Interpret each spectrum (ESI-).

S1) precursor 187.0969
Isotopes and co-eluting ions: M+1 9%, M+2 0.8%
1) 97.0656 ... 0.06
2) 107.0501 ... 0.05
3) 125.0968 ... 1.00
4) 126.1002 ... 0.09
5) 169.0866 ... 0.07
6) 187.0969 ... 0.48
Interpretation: C9H16O4, seen as [M-H]-. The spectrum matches Azelaic acid, O=C(O)CCCCCCCC(=O)O (MSI level 2). In shorthand, FA 9:1;O2. Belongs to Lipids and lipid-like molecules / Fatty Acyls. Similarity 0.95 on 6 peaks. Eluted at 6.8 min. Energy setting: 35.
Annotated peaks: 97.0656: C6H9O- (loss of C3H6O3); 125.0968: C8H13O- (loss of CH2O3); 169.0866: C9H13O3- (loss of H2O); 187.0969: C9H15O4- (precursor)

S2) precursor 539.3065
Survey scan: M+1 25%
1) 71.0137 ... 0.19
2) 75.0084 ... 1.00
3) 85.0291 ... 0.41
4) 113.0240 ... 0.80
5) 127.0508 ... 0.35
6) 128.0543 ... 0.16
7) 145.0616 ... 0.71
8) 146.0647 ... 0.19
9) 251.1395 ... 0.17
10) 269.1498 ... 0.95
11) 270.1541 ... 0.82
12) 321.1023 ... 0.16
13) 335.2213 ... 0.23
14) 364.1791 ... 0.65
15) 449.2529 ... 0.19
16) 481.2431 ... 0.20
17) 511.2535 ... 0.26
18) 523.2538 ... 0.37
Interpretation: The ion is C26H43N4O8-. Likely class: Carboxylic acids and derivatives. Eluted at 6.8 min. Energy setting: 35.
Annotated peaks: 71.0137: C3H3O2-; 75.0084: C2H3O3-; 85.0291: C4H5O2-; 113.0240: C5H5O3-; 127.0508: C5H7N2O2-; 145.0616: C5H9N2O3-; 251.1395: C13H19N2O3-; 269.1498: C13H21N2O4-; 270.1541: C10H24NO7-; 335.2213: C20H31O4-

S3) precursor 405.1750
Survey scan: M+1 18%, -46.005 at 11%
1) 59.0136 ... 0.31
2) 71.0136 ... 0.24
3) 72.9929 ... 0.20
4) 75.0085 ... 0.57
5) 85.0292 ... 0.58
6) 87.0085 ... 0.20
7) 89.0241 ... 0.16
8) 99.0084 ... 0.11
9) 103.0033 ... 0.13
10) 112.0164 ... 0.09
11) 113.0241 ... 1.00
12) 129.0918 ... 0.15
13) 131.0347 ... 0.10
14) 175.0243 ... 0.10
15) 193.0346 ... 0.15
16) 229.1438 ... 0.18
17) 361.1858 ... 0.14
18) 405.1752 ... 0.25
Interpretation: The ion is C18H29O10-. Eluted at 6.8 min. Energy setting: 35.
Annotated peaks: 59.0136: C2H3O2-; 71.0136: C3H3O2-; 72.9929: C2HO3-; 75.0085: C2H3O3-; 85.0292: C4H5O2-; 87.0085: C3H3O3-; 89.0241: C3H5O3-; 99.0084: C4H3O3-; 103.0033: C3H3O4-; 113.0241: C5H5O3-; 129.0918: C7H13O2-; 131.0347: C5H7O4-; 175.0243: C6H7O6-; 193.0346: C6H9O7-; 229.1438: C12H21O4- (loss of C6H8O6); 361.1858: C17H29O8- (loss of CO2); 405.1752: C18H29O10- (precursor)

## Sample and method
Instrument: Thermo Orbitrap Exploris 480
Preparation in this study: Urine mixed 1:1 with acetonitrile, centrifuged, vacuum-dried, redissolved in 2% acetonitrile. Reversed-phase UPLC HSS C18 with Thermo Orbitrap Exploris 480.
Run type: pooled QC
This injection: chromatography: Reversed phase; ACQUITY UPLC HSS C18 (100 x 2.1mm,1.8um); sample source: Solvent Mixture; material: Urine
Title: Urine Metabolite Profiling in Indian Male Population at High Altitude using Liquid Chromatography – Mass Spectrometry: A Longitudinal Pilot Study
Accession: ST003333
